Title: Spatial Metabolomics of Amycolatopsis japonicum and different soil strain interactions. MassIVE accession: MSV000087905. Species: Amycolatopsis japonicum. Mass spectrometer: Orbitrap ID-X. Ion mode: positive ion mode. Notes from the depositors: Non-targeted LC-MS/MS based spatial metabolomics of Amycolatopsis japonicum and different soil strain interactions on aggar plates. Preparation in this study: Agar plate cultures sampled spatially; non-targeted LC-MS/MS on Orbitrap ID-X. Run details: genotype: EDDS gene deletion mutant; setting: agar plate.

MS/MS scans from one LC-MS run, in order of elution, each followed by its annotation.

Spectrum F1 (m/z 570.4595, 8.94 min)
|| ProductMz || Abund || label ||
|| 74.0597 || 5 ||  ||
|| 87.0439 || 4 ||  ||
|| 89.0595 || 100 || C4H9O2+ ||
|| 133.0859 || 65 || C6H13O3+ ||
|| 177.1125 || 10 || C8H17O4+ ||
|| 183.1747 || 4 || C12H23O+ ||
|| 221.1400 || 4 ||  ||
|| 269.7544 || 4 ||  ||
|| 283.1765 || 5 ||  ||
|| 319.9991 || 3 ||  ||
|| 371.2284 || 44 || C16H35O9+ (C13H29N lost) ||
Annotation: Likely formula C29H60O9 ([M+NH4]+, ion C29H64NO9+). (p = 0.95).
Ranked candidates for C29H60O9 [M+NH4]+: CCCCCCCCCCCC(C)OCCOCCOCCOCCOCCOCCOCCOCCO: 26%; CCCCCCCCCCCCCOCCOCCOCCOCCOCCOCCOCCOCCO: 14%; CCCCCCCCCCC(CC)OCCOCCOCCOCCOCCOCCOCCOCCO (in silico): 4%; CCCCCCC(CCCCCC)OCCOCCOCCOCCOCCOCCOCCOCCO (in silico): 3%; other: 53%

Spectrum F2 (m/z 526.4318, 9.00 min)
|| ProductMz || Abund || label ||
|| 72.9295 || 3 ||  ||
|| 74.0598 || 6 ||  ||
|| 89.0595 || 100 ||  ||
|| 111.8759 || 3 ||  ||
|| 133.0859 || 65 ||  ||
|| 177.1122 || 12 ||  ||
|| 183.1752 || 6 || C12H23O+ ||
|| 239.1492 || 5 || C10H23O6+ ||
|| 270.9069 || 3 ||  ||
|| 278.2438 || 4 ||  ||
|| 283.1753 || 6 || C12H27O7+ ||
|| 327.2022 || 56 || C14H31O8+ (C13H29N lost) ||
|| 402.8949 || 4 ||  ||
Annotation: Likely formula C27H56O8 ([M+NH4]+, ion C27H60NO8+). Class: Organooxygen compounds. (p = 0.98).
Ranked candidates for C27H56O8 [M+NH4]+: CCCCCCCCCCCCCOCCOCCOCCOCCOCCOCCOCCO: 19%; CCCCCCCCCCCC(C)OCCOCCOCCOCCOCCOCCOCCO (in silico): 10%; other: 71%

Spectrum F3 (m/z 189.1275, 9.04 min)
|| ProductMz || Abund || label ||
|| 55.0542 || 15 || C4H7+ (C9H10O lost) ||
|| 67.0541 || 14 || C5H7+ (C8H10O lost) ||
|| 69.0334 || 5 || C4H5O+ (C9H12 lost) ||
|| 69.0697 || 3 ||  ||
|| 79.0540 || 10 || C6H7+ (C7H10O lost) ||
|| 81.0698 || 6 || C6H9+ (C7H8O lost) ||
|| 91.0541 || 18 || C7H7+ (C6H10O lost) ||
|| 93.0698 || 5 || C7H9+ (C6H8O lost) ||
|| 105.0698 || 27 || C8H9+ (C5H8O lost) ||
|| 107.0854 || 5 || C8H11+ (C5H6O lost) ||
|| 117.0698 || 5 || C9H9+ (C4H8O lost) ||
|| 119.0855 || 100 || C9H11+ (C4H6O lost) ||
|| 121.0648 || 8 || C8H9O+ (C5H8 lost) ||
|| 121.1010 || 5 || C9H13+ (C4H4O lost) ||
|| 129.0699 || 4 ||  ||
|| 131.0856 || 7 || C10H11+ (C3H6O lost) ||
|| 133.1012 || 30 || C10H13+ (C3H4O lost) ||
|| 135.0805 || 13 || C9H11O+ (C4H6 lost) ||
|| 145.0651 || 5 || C10H9O+ (C3H8 lost) ||
|| 147.0805 || 50 || C10H11O+ (C3H6 lost) ||
|| 156.0933 || 7 ||  ||
|| 159.0804 || 20 || C11H11O+ (C2H6 lost) ||
|| 160.0884 || 9 ||  ||
|| 161.0961 || 11 || C11H13O+ (C2H4 lost) ||
|| 161.1325 || 19 || C12H17+ (CO lost) ||
|| 171.1170 || 5 || C13H15+ (H2O lost) ||
|| 174.1040 || 30 || C12H14O+• ||
|| 189.1274 || 44 || precursor ||
Annotation: Composition C13H17O+; not identified further. (p = 1.00)

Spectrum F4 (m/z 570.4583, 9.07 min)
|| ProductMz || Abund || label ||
|| 74.0600 || 6 ||  ||
|| 87.0440 || 3 ||  ||
|| 89.0595 || 100 || C4H9O2+ ||
|| 131.0697 || 4 ||  ||
|| 133.0859 || 56 || C6H13O3+ ||
|| 177.1121 || 11 || C8H17O4+ ||
|| 212.0979 || 3 ||  ||
|| 283.1762 || 4 ||  ||
|| 292.9740 || 3 ||  ||
|| 327.1996 || 5 ||  ||
|| 371.2280 || 35 || C16H35O9+ (C13H29N lost) ||
|| 467.9710 || 3 ||  ||
Annotation: Likely formula C29H60O9 ([M+NH4]+, ion C29H64NO9+). Class: Organooxygen compounds. (p = 0.95).
Ranked candidates for C29H60O9 [M+NH4]+: CCCCCCCCCCCC(C)OCCOCCOCCOCCOCCOCCOCCOCCO: 26%; CCCCCCCCCCCCCOCCOCCOCCOCCOCCOCCOCCOCCO: 14%; CCCCCCCCCCC(CC)OCCOCCOCCOCCOCCOCCOCCOCCO (in silico): 4%; CCCCCCC(CCCCCC)OCCOCCOCCOCCOCCOCCOCCOCCO (in silico): 3%; other: 53%

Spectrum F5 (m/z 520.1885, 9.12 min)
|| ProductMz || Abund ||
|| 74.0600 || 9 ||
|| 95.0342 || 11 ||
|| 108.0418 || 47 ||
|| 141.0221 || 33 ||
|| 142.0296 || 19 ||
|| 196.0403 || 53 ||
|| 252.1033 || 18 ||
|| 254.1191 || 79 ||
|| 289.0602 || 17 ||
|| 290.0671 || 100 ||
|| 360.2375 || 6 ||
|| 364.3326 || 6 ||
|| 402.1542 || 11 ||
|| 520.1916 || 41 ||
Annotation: No confident match or formula.

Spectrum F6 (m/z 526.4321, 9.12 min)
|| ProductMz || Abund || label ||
|| 74.0602 || 3 ||  ||
|| 87.0438 || 5 || C4H7O2+ ||
|| 89.0595 || 100 ||  ||
|| 133.0139 || 3 ||  ||
|| 133.0859 || 75 ||  ||
|| 140.0683 || 19 ||  ||
|| 177.1125 || 13 ||  ||
|| 183.1745 || 12 || C12H23O+ ||
|| 239.1492 || 4 ||  ||
|| 283.1755 || 7 || C12H27O7+ ||
|| 327.2021 || 58 || C14H31O8+ (C13H29N lost) ||
|| 346.3820 || 3 ||  ||
Annotation: Likely formula C27H56O8 ([M+NH4]+, ion C27H60NO8+). Class: Organooxygen compounds. (p = 0.98).
Ranked candidates for C27H56O8 [M+NH4]+: CCCCCCCCCCCCCOCCOCCOCCOCCOCCOCCOCCO: 19%; CCCCCCCCCCCC(C)OCCOCCOCCOCCOCCOCCOCCO (in silico): 10%; other: 71%

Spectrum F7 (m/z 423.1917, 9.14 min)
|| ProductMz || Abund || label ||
|| 81.0695 || 11 || C6H9+ ||
|| 193.0759 || 6 || C13H9N2+ ||
|| 218.0847 || 7 ||  ||
|| 251.0814 || 40 || C15H11N2O2+ (C9H16O3 lost) ||
|| 262.0732 || 7 ||  ||
|| 263.0818 || 7 || C16H11N2O2+ (C8H16O3 lost) ||
|| 265.0969 || 5 || C16H13N2O2+ (C8H14O3 lost) ||
|| 267.0763 || 20 || C15H11N2O3+ (C9H16O2 lost) ||
|| 269.0922 || 8 || C15H13N2O3+ (C9H14O2 lost) ||
|| 276.0889 || 23 || C17H12N2O2+• ||
|| 277.0977 || 23 || C17H13N2O2+ (C7H14O3 lost) ||
|| 291.0755 || 6 || C17H11N2O3+ (C7H16O2 lost) ||
|| 304.0856 || 8 ||  ||
|| 313.1328 || 7 || C21H17N2O+ (C3H10O4 lost) ||
|| 320.0789 || 8 ||  ||
|| 321.0198 || 6 ||  ||
|| 321.0877 || 9 || C18H13N2O4+ (C6H14O lost) ||
|| 330.1365 || 6 ||  ||
|| 331.1434 || 16 || C21H19N2O2+ (C3H8O3 lost) ||
|| 335.1021 || 5 || C19H15N2O4+ (C5H12O lost) ||
|| 345.1597 || 40 || C22H21N2O2+ (C2H6O3 lost) ||
|| 359.1379 || 12 || C22H19N2O3+ (C2H8O2 lost) ||
|| 363.1706 || 14 || C22H23N2O3+ (C2H4O2 lost) ||
|| 364.1782 || 7 ||  ||
|| 373.1548 || 40 || C23H21N2O3+ (CH6O2 lost) ||
|| 391.1652 || 100 || C23H23N2O4+ (CH4O lost) ||
|| 405.1794 || 6 || C24H25N2O4+ (H2O lost) ||
|| 423.1926 || 19 || precursor ||
Annotation: Likely formula C24H26N2O5 ([M+H]+, ion C24H27N2O5+). (p = 0.92)

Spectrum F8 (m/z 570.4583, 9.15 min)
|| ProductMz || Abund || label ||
|| 74.0601 || 6 ||  ||
|| 87.0436 || 5 || C4H7O2+ ||
|| 89.0595 || 100 || C4H9O2+ ||
|| 133.0859 || 66 || C6H13O3+ ||
|| 177.1126 || 14 || C8H17O4+ ||
|| 183.1747 || 7 || C12H23O+ ||
|| 185.2210 || 3 ||  ||
|| 218.9792 || 2 ||  ||
|| 283.1766 || 3 ||  ||
|| 327.2006 || 5 || C14H31O8+ ||
|| 371.2285 || 39 || C16H35O9+ (C13H29N lost) ||
Annotation: Likely formula C29H60O9 ([M+NH4]+, ion C29H64NO9+). Class: Organooxygen compounds. (p = 0.95).
Ranked candidates for C29H60O9 [M+NH4]+: CCCCCCCCCCCC(C)OCCOCCOCCOCCOCCOCCOCCOCCO: 26%; CCCCCCCCCCCCCOCCOCCOCCOCCOCCOCCOCCOCCO: 14%; CCCCCCCCCCC(CC)OCCOCCOCCOCCOCCOCCOCCOCCO (in silico): 4%; CCCCCCC(CCCCCC)OCCOCCOCCOCCOCCOCCOCCOCCO (in silico): 3%; other: 53%

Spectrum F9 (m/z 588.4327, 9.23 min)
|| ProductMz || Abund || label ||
|| 74.0602 || 10 ||  ||
|| 87.0444 || 5 || C4H7O2+ ||
|| 89.0601 || 100 || C4H9O2+ ||
|| 133.0869 || 61 ||  ||
|| 177.1137 || 11 ||  ||
|| 285.2447 || 6 ||  ||
|| 316.6587 || 4 ||  ||
|| 459.2839 || 16 ||  ||
Annotation: Likely formula C28H58O11 ([M+NH4]+, ion C28H62NO11+). (p = 0.96).
Ranked candidates for C28H58O11 [M+NH4]+: CCCCCCCCOCCOCCOCCOCCOCCOCCOCCOCCOCCOCCO: 35%; CCCCC(CC)COCCOCCOCCOCCOCCOCCOCCOCCOCCOCCO: 7%; other: 58%

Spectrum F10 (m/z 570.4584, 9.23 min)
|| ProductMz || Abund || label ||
|| 74.0598 || 5 ||  ||
|| 87.0440 || 4 ||  ||
|| 89.0595 || 100 || C4H9O2+ ||
|| 107.9324 || 2 ||  ||
|| 118.0860 || 3 ||  ||
|| 120.0125 || 2 ||  ||
|| 123.8756 || 2 ||  ||
|| 133.0859 || 63 || C6H13O3+ ||
|| 163.8783 || 2 ||  ||
|| 165.1649 || 2 ||  ||
|| 177.1121 || 14 || C8H17O4+ ||
|| 183.1747 || 15 || C12H23O+ ||
|| 283.1769 || 4 ||  ||
|| 327.2029 || 5 ||  ||
|| 371.2281 || 41 || C16H35O9+ (C13H29N lost) ||
Annotation: Likely formula C29H60O9 ([M+NH4]+, ion C29H64NO9+). (p = 0.94).
Ranked candidates for C29H60O9 [M+NH4]+: CCCCCCCCCCCC(C)OCCOCCOCCOCCOCCOCCOCCOCCO: 26%; CCCCCCCCCCCCCOCCOCCOCCOCCOCCOCCOCCOCCO: 14%; CCCCCCCCCCC(CC)OCCOCCOCCOCCOCCOCCOCCOCCO (in silico): 4%; CCCCCCC(CCCCCC)OCCOCCOCCOCCOCCOCCOCCOCCO (in silico): 3%; other: 53%

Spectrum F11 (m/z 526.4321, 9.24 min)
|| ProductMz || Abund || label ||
|| 71.0854 || 3 ||  ||
|| 74.0597 || 4 ||  ||
|| 89.0595 || 100 ||  ||
|| 117.0691 || 2 ||  ||
|| 124.9422 || 2 ||  ||
|| 133.0859 || 72 ||  ||
|| 161.9691 || 2 ||  ||
|| 177.1121 || 13 ||  ||
|| 183.1746 || 16 || C12H23O+ ||
|| 221.1392 || 3 ||  ||
|| 239.1506 || 5 ||  ||
|| 269.9828 || 3 ||  ||
|| 273.9769 || 3 ||  ||
|| 283.1756 || 6 || C12H27O7+ ||
|| 285.2421 || 3 ||  ||
|| 327.2023 || 54 || C14H31O8+ (C13H29N lost) ||
Annotation: Likely formula C27H56O8 ([M+NH4]+, ion C27H60NO8+). Class: Organooxygen compounds. (p = 0.98).
Ranked candidates for C27H56O8 [M+NH4]+: CCCCCCCCCCCCCOCCOCCOCCOCCOCCOCCOCCO: 19%; CCCCCCCCCCCC(C)OCCOCCOCCOCCOCCOCCOCCO (in silico): 10%; other: 71%

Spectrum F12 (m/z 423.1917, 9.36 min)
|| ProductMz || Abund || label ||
|| 193.0756 || 12 || C13H9N2+ ||
|| 209.0704 || 6 || C13H9N2O+ ||
|| 218.0835 || 19 || C15H10N2+• ||
|| 219.0914 || 3 ||  ||
|| 220.0627 || 5 ||  ||
|| 221.0707 || 17 || C14H9N2O+ ||
|| 232.0987 || 3 ||  ||
|| 239.0812 || 18 || C14H11N2O2+ (C10H16O3 lost) ||
|| 240.0888 || 3 ||  ||
|| 245.1070 || 20 || C17H13N2+ (C7H14O5 lost) ||
|| 253.0969 || 4 ||  ||
|| 264.0881 || 3 ||  ||
|| 267.0763 || 7 || C15H11N2O3+ (C9H16O2 lost) ||
|| 273.1020 || 15 || C18H13N2O+ (C6H14O4 lost) ||
|| 278.1046 || 6 ||  ||
|| 285.1386 || 7 || C20H17N2+ (C4H10O5 lost) ||
|| 303.1490 || 35 || C20H19N2O+ (C4H8O4 lost) ||
|| 305.1285 || 4 || C19H17N2O2+ (C5H10O3 lost) ||
|| 313.1327 || 3 ||  ||
|| 331.1437 || 39 || C21H19N2O2+ (C3H8O3 lost) ||
|| 345.1590 || 4 || C22H21N2O2+ (C2H6O3 lost) ||
|| 349.1541 || 9 || C21H21N2O3+ (C3H6O2 lost) ||
|| 359.1376 || 6 ||  ||
|| 363.1696 || 21 || C22H23N2O3+ (C2H4O2 lost) ||
|| 373.1530 || 3 ||  ||
|| 391.1645 || 22 || C23H23N2O4+ (CH4O lost) ||
|| 409.1752 || 100 || C23H25N2O5+ (CH2 lost) ||
|| 423.1909 || 48 || precursor ||
Annotation: Likely formula C24H26N2O5 ([M+H]+, ion C24H27N2O5+). (p = 0.97)

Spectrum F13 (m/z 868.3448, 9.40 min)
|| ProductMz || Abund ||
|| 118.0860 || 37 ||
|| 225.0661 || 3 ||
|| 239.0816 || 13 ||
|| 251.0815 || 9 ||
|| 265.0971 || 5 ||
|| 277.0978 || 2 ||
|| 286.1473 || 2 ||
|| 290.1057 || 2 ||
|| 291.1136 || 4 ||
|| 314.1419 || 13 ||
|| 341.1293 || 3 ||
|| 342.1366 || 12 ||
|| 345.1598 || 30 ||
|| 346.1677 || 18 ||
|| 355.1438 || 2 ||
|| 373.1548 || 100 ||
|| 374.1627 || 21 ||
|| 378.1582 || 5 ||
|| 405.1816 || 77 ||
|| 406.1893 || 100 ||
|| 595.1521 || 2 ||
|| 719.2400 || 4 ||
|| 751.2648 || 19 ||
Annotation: No confident match or formula.

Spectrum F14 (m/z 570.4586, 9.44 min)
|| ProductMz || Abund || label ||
|| 74.0597 || 3 ||  ||
|| 87.0439 || 5 || C4H7O2+ ||
|| 89.0595 || 100 || C4H9O2+ ||
|| 133.0858 || 59 || C6H13O3+ ||
|| 177.1125 || 13 || C8H17O4+ ||
|| 183.1742 || 5 || C12H23O+ ||
|| 221.1396 || 2 ||  ||
|| 283.1759 || 4 || C12H27O7+ ||
|| 327.2015 || 4 ||  ||
|| 371.2282 || 34 || C16H35O9+ (C13H29N lost) ||
Annotation: Likely formula C29H60O9 ([M+NH4]+, ion C29H64NO9+). (p = 0.96).
Ranked candidates for C29H60O9 [M+NH4]+: CCCCCCCCCCCC(C)OCCOCCOCCOCCOCCOCCOCCOCCO: 26%; CCCCCCCCCCCCCOCCOCCOCCOCCOCCOCCOCCOCCO: 14%; CCCCCCCCCCC(CC)OCCOCCOCCOCCOCCOCCOCCOCCO (in silico): 4%; CCCCCCC(CCCCCC)OCCOCCOCCOCCOCCOCCOCCOCCO (in silico): 3%; other: 53%

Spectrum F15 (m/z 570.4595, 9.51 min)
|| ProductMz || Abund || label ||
|| 87.0435 || 3 ||  ||
|| 89.0595 || 100 || C4H9O2+ ||
|| 133.0858 || 59 || C6H13O3+ ||
|| 177.1120 || 13 || C8H17O4+ ||
|| 183.1744 || 5 || C12H23O+ ||
|| 283.1751 || 3 ||  ||
|| 327.2006 || 5 || C14H31O8+ ||
|| 371.2285 || 36 || C16H35O9+ (C13H29N lost) ||
|| 375.1718 || 6 ||  ||
|| 407.1981 || 3 ||  ||
Annotation: Likely formula C29H60O9 ([M+NH4]+, ion C29H64NO9+). Class: Organooxygen compounds. (p = 0.95).
Ranked candidates for C29H60O9 [M+NH4]+: CCCCCCCCCCCC(C)OCCOCCOCCOCCOCCOCCOCCOCCO: 26%; CCCCCCCCCCCCCOCCOCCOCCOCCOCCOCCOCCOCCO: 14%; CCCCCCCCCCC(CC)OCCOCCOCCOCCOCCOCCOCCOCCO (in silico): 4%; CCCCCCC(CCCCCC)OCCOCCOCCOCCOCCOCCOCCOCCO (in silico): 3%; other: 53%

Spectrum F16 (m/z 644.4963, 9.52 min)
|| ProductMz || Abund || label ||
|| 87.0443 || 8 || C4H7O2+ ||
|| 89.0601 || 100 || C4H9O2+ ||
|| 118.0868 || 3 ||  ||
|| 131.0708 || 4 ||  ||
|| 133.0867 || 62 || C6H13O3+ ||
|| 177.0940 || 3 ||  ||
|| 177.1135 || 12 ||  ||
|| 221.1395 || 4 ||  ||
|| 283.1773 || 4 ||  ||
|| 415.2545 || 6 || C18H39O10+ ||
|| 459.2839 || 25 ||  ||
|| 511.4216 || 3 ||  ||
Annotation: Likely formula C32H66O11 ([M+NH4]+, ion C32H70NO11+). (p = 0.90).
Ranked candidates for C32H66O11 [M+NH4]+: CCCCCCCCCCCCOCCOCCOCCOCCOCCOCCOCCOCCOCCOCCO: 37%; CC(C)CC(C)CC(CC(C)C)OCCOCCOCCOCCOCCOCCOCCOCCOCCOCCO: 6%; CCCCCCCCCCC(C)OCCOCCOCCOCCOCCOCCOCCOCCOCCOCCO (in silico): 4%; other: 53%

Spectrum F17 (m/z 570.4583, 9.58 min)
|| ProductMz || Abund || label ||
|| 87.0440 || 4 ||  ||
|| 89.0595 || 100 || C4H9O2+ ||
|| 95.0853 || 2 ||  ||
|| 133.0858 || 59 || C6H13O3+ ||
|| 155.0105 || 6 ||  ||
|| 177.1125 || 12 || C8H17O4+ ||
|| 183.1746 || 7 || C12H23O+ ||
|| 221.1385 || 3 ||  ||
|| 283.1763 || 4 ||  ||
|| 327.2014 || 4 ||  ||
|| 328.2952 || 4 ||  ||
|| 371.2281 || 39 || C16H35O9+ (C13H29N lost) ||
Annotation: Likely formula C29H60O9 ([M+NH4]+, ion C29H64NO9+). (p = 0.95).
Ranked candidates for C29H60O9 [M+NH4]+: CCCCCCCCCCCC(C)OCCOCCOCCOCCOCCOCCOCCOCCO: 26%; CCCCCCCCCCCCCOCCOCCOCCOCCOCCOCCOCCOCCO: 14%; CCCCCCCCCCC(CC)OCCOCCOCCOCCOCCOCCOCCOCCO (in silico): 4%; CCCCCCC(CCCCCC)OCCOCCOCCOCCOCCOCCOCCOCCO (in silico): 3%; other: 53%

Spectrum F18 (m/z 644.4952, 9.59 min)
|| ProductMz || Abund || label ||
|| 87.0439 || 9 || C4H7O2+ ||
|| 89.0596 || 100 || C4H9O2+ ||
|| 118.0861 || 4 ||  ||
|| 133.0860 || 62 || C6H13O3+ ||
|| 177.1125 || 17 || C8H17O4+ ||
|| 221.1374 || 4 ||  ||
|| 283.1764 || 3 ||  ||
|| 415.2554 || 9 ||  ||
|| 459.2822 || 22 ||  ||
Annotation: Likely formula C32H66O11 ([M+NH4]+, ion C32H70NO11+). Class: Organooxygen compounds. (p = 0.90).
Ranked candidates for C32H66O11 [M+NH4]+: CCCCCCCCCCCCOCCOCCOCCOCCOCCOCCOCCOCCOCCOCCO: 37%; CC(C)CC(C)CC(CC(C)C)OCCOCCOCCOCCOCCOCCOCCOCCOCCOCCO: 6%; CCCCCCCCCCC(C)OCCOCCOCCOCCOCCOCCOCCOCCOCCOCCO (in silico): 4%; other: 53%

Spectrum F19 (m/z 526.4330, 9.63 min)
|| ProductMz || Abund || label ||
|| 87.0437 || 3 ||  ||
|| 89.0592 || 100 ||  ||
|| 95.0850 || 3 ||  ||
|| 133.0855 || 64 ||  ||
|| 155.0097 || 7 ||  ||
|| 177.1119 || 12 ||  ||
|| 183.1739 || 5 || C12H23O+ ||
|| 195.1224 || 2 ||  ||
|| 221.1384 || 3 ||  ||
|| 239.1485 || 6 || C10H23O6+ ||
|| 283.1758 || 7 || C12H27O7+ ||
|| 285.2424 || 5 || C17H33O3+ ||
|| 327.2014 || 53 || C14H31O8+ (C13H29N lost) ||
Annotation: Likely formula C27H56O8 ([M+NH4]+, ion C27H60NO8+). Class: Organooxygen compounds. (p = 0.98).
Ranked candidates for C27H56O8 [M+NH4]+: CCCCCCCCCCCCCOCCOCCOCCOCCOCCOCCOCCO: 19%; CCCCCCCCCCCC(C)OCCOCCOCCOCCOCCOCCOCCO (in silico): 10%; other: 71%

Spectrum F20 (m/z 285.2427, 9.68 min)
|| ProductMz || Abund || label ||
|| 57.0333 || 21 || C3H5O+ ||
|| 57.0697 || 100 || C4H9+ ||
|| 57.9348 || 6 ||  ||
|| 67.0540 || 23 || C5H7+ ||
|| 69.0697 || 29 || C5H9+ ||
|| 70.0649 || 6 ||  ||
|| 71.0853 || 47 || C5H11+ ||
|| 81.0696 || 37 || C6H9+ ||
|| 83.0854 || 16 || C6H11+ ||
|| 85.1010 || 14 || C6H13+ ||
|| 92.9631 || 5 ||  ||
|| 95.0854 || 37 || C7H11+ (C10H22O3 lost) ||
|| 97.1012 || 14 || C7H13+ (C10H20O3 lost) ||
|| 98.0784 || 4 ||  ||
|| 98.9612 || 33 ||  ||
|| 109.1010 || 16 || C8H13+ (C9H20O3 lost) ||
|| 111.1164 || 8 || C8H15+ (C9H18O3 lost) ||
|| 115.9640 || 32 ||  ||
|| 116.9718 || 24 ||  ||
|| 120.9010 || 5 ||  ||
|| 123.1167 || 8 || C9H15+ (C8H18O3 lost) ||
|| 210.8851 || 8 ||  ||
|| 215.8895 || 6 ||  ||
|| 233.9007 || 17 ||  ||
|| 238.8780 || 11 ||  ||
|| 261.8943 || 6 ||  ||
|| 281.0895 || 5 ||  ||
|| 285.2433 || 33 || precursor ||
Annotation: Composition C17H33O3+; not identified further. (p = 1.00)
